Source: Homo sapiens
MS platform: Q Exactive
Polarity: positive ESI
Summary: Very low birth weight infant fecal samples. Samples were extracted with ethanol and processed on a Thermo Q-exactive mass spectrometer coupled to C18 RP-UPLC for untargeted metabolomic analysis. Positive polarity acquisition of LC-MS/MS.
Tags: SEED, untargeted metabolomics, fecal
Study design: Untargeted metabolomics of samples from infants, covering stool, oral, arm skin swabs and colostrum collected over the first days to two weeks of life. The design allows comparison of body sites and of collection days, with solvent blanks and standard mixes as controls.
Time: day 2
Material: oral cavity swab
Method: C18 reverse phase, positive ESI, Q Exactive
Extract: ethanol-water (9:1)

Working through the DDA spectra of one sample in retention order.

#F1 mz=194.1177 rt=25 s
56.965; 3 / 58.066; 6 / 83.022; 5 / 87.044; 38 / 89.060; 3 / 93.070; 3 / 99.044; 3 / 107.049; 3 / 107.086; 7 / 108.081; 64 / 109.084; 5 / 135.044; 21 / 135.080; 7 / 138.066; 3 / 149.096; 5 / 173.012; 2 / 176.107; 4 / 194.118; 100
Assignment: Assigned ions: 135.044 C8H7O2+, 108.081 C7H10N+, 87.044 C4H7O2+. Composition C11H16NO2+; not identified further.

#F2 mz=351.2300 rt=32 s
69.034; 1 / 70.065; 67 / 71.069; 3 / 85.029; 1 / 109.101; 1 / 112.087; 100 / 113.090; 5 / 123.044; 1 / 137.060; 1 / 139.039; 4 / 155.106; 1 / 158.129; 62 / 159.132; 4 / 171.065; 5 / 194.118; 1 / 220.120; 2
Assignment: Not annotated.

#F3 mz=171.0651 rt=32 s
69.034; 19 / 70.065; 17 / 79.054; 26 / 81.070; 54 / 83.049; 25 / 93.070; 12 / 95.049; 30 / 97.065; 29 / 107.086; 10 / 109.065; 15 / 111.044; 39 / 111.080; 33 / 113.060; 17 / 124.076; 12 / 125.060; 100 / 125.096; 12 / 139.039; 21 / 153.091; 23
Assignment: Precursor ion composition C8H11O4+; no structure assigned.

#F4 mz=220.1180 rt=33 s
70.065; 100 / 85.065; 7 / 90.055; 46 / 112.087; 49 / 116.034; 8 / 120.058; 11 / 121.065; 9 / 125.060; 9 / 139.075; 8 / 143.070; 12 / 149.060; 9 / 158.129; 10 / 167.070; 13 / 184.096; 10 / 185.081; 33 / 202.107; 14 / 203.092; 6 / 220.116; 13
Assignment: Main product ions: 185.081 C9H13O4+, 90.055 C3H8NO2+, 70.065 C4H8N+. C9H18NO5+; most likely C9H17NO5 as [M+H]+. No structure assigned.
Structure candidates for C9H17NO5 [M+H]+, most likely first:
- 0.25 pantothenic acid, CC(C)(CO)C(O)C(=O)NCCC(=O)O
- 0.03 CC(C)(CO)C(O)C(=O)OCCC(N)=O
- 0.72 not listed

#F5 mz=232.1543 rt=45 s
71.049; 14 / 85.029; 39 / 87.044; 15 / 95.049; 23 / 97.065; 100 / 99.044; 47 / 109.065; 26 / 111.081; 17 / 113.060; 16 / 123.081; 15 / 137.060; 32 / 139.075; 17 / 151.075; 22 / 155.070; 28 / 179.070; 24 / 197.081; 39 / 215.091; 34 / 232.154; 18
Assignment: C11H22NO4+; most likely C11H18O4 as [M+NH4]+. No structure assigned.
